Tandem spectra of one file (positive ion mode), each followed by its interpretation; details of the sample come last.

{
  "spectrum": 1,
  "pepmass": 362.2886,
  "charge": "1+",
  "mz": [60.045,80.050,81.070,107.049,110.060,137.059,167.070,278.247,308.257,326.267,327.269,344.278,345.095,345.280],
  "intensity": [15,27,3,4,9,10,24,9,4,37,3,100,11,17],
  "ion": ["C2H6NO+","C5H6N+","","C7H7O+","C6H8NO+","C8H9O2+","C9H11O3+","C18H32NO+ (loss of CH8O4)","","","","C19H38NO4+ (loss of H2O)","",""]
}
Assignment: Likely formula C19H39NO5 ([M+H]+, ion C19H40NO5+). Estimated probability 0.98. tR 7.9 min.

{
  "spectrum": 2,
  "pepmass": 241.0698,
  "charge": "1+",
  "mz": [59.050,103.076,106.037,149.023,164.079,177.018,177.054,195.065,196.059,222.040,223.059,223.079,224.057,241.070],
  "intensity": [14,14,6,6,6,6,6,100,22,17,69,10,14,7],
  "ion": ["C3H7O+","","","C8H5O3+ (loss of C3H8O3)","","C9H5O4+ (loss of C2H8O2)","C10H9O3+ (loss of CH2O2 + H2O)","C10H11O4+ (loss of CH2O2)","","","C11H11O5+ (loss of H2O)","","","precursor"]
}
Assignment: Likely formula C11H12O6 ([M+H]+, ion C11H13O6+). Estimated probability 0.95. tR 7.9 min.

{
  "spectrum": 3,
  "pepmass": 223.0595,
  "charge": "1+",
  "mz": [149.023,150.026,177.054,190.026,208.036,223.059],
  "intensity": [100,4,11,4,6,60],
  "ion": ["C8H5O3+ (loss of C3H6O2)","","C10H9O3+ (loss of CH2O2)","","","precursor"]
}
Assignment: Composition C11H11O5+; not identified further. Estimated probability 1.00. tR 7.9 min.

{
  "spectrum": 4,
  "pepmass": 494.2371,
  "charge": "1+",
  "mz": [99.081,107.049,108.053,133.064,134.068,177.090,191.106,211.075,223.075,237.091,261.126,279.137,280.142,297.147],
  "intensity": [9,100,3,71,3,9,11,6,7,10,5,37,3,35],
  "ion": ["C6H11O+","C7H7O+","","C9H9O+","","C11H13O2+","C12H15O2+","C14H11O2+","C15H11O2+","C16H13O2+","C19H17O+","","","C19H21O3+"]
}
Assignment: Likely formula C25H32O9 ([M+NH4]+, ion C25H36NO9+). Estimated probability 0.99. tR 8.0 min.
Ranked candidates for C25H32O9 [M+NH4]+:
  O=C(CCc1ccc(O)cc1)CC(CCc1ccc(O)cc1)OC1OC(CO)C(O)C(O)C1O: 0.30
  other: 0.70

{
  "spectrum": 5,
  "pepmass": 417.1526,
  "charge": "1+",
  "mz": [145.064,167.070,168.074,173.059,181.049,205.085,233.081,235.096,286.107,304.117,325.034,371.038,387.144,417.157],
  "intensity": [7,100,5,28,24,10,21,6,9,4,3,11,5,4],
  "ion": ["C10H9O+","C9H11O3+","","C11H9O2+","C9H9O4+","C12H13O3+","C13H13O4+","C13H15O4+","","","","","C21H23O7+ (loss of CH2O)","precursor"]
}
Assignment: Composition C22H25O8+; not identified further. Class: Furanoid lignans. Estimated probability 0.99. tR 8.0 min.
Ranked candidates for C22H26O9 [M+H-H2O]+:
  Ciwujiatone, COc1cc(C(=O)C2COC(c3cc(OC)c(O)c(OC)c3)C2CO)cc(OC)c1O: 0.34
  other: 0.66

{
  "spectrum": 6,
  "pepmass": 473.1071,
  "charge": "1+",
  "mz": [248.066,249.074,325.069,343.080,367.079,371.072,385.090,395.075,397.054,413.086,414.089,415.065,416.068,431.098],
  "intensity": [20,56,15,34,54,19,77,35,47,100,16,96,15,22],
  "ion": ["C13H12O5+•","C13H13O5+","C18H13O6+","C18H15O7+","C20H15O7+","","C20H17O8+ (loss of C3H4O3)","C21H15O8+ (loss of C2H6O3)","C20H13O9+ (loss of C3H8O2)","C21H17O9+ (loss of C2H4O2)","","C20H15O10+ (loss of C3H6O)","","C21H19O10+ (loss of C2H2O)"]
}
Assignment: Likely formula C23H20O11 ([M+H]+, ion C23H21O11+). Estimated probability 0.95. tR 8.0 min.

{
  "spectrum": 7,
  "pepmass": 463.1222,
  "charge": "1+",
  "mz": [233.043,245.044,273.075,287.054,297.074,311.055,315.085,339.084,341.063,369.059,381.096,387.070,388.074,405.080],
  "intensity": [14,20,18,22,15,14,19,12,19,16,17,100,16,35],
  "ion": ["C12H9O5+","C13H9O5+","C15H13O5+","C15H11O6+","C17H13O5+","C17H11O6+","C17H15O6+","C19H15O6+","C18H13O7+","C19H13O8+ (loss of C3H10O3)","C21H17O7+ (loss of CH6O4)","C19H15O9+ (loss of C3H8O2)","","C19H17O10+ (loss of C3H6O)"]
}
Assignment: Composition C22H23O11+; not identified further. Estimated probability 1.00. tR 8.0 min.

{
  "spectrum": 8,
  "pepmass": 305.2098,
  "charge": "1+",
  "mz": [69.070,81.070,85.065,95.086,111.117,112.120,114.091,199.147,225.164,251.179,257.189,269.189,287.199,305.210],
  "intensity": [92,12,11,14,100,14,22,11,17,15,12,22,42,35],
  "ion": ["C5H9+","C6H9+","C5H9O+","C7H11+","C8H15+","","","C15H19+","C17H21+ (loss of C2H8O3)","C19H23+ (loss of 3 H2O)","C18H25O+ (loss of CH4O2)","C19H25O+ (loss of 2 H2O)","","precursor"]
}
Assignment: Likely formula C19H28O3 ([M+H]+, ion C19H29O3+). Estimated probability 0.93. tR 8.0 min.

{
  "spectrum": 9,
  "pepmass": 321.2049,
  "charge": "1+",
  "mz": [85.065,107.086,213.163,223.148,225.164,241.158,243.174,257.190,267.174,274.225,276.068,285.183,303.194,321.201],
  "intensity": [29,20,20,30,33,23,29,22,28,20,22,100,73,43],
  "ion": ["C5H9O+","C8H11+","C16H21+","C17H19+ (loss of C2H10O4)","C17H21+ (loss of C2H8O4)","C17H21O+ (loss of C2H8O3)","C17H23O+ (loss of C2H6O3)","C18H25O+ (loss of CH2O2 + H2O)","C19H23O+ (loss of 3 H2O)","","","C19H25O2+ (loss of 2 H2O)","C19H27O3+ (loss of H2O)",""]
}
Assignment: Likely formula C19H28O4 ([M+H]+, ion C19H29O4+). Estimated probability 0.84. tR 8.0 min.

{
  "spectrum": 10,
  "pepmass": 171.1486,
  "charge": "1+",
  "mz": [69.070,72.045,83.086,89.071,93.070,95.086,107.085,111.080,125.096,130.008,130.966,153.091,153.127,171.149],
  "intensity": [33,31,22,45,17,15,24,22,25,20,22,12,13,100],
  "ion": ["C5H9+","C3H6NO+ (loss of C6H13N)","C6H11+ (loss of C3H8N2O)","C3H9N2O+ (loss of C6H10)","C7H9+ (loss of C2H10N2O)","C7H11+ (loss of C2H8N2O)","C8H11+ (loss of CH8N2O)","C7H11O+ (loss of C2H8N2)","C8H13O+ (loss of CH6N2)","","","","","precursor"]
}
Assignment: Likely formula C9H18N2O ([M+H]+, ion C9H19N2O+). Estimated probability 0.95. tR 8.0 min.

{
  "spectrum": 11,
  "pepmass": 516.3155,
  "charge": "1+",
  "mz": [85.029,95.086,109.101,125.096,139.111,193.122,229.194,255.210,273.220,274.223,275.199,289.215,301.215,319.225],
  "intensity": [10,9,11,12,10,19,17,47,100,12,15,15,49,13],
  "ion": ["C4H5O2+","C7H11+","C8H13+","C8H13O+","C9H15O+","C12H17O2+","C17H25+","C19H27+","C19H29O+","","C18H27O2+","C19H29O2+","","C20H31O3+"]
}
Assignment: Likely formula C26H42O9 ([M+NH4]+, ion C26H46NO9+). Class: Prenol lipids. Estimated probability 0.98. tR 8.1 min.

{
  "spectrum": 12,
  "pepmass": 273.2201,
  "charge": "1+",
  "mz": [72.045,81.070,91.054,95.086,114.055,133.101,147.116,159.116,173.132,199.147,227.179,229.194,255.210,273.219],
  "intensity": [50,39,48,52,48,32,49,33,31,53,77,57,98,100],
  "ion": ["","C6H9+","C7H7+","C7H11+","","C10H13+","C11H15+","C12H15+","C13H17+","C15H19+ (loss of C4H10O)","C17H23+ (loss of C2H6O)","C17H25+ (loss of C2H4O)","C19H27+ (loss of H2O)","precursor"]
}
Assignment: Composition C19H29O+; not identified further. Class: Steroids and steroid derivatives. Estimated probability 1.00. May be an in-source fragment of scan 11. tR 8.1 min.

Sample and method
Listed for the study as a whole: Bacteria, Fungi
Acquired on: Q Exactive Plus
Preparation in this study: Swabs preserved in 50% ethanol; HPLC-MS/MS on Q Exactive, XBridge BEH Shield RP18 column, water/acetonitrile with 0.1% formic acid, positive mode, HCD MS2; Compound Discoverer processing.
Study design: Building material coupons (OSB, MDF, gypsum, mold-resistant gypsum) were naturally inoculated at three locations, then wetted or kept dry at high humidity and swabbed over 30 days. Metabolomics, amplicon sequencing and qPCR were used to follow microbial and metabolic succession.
Material: building material coupon swab
Setting: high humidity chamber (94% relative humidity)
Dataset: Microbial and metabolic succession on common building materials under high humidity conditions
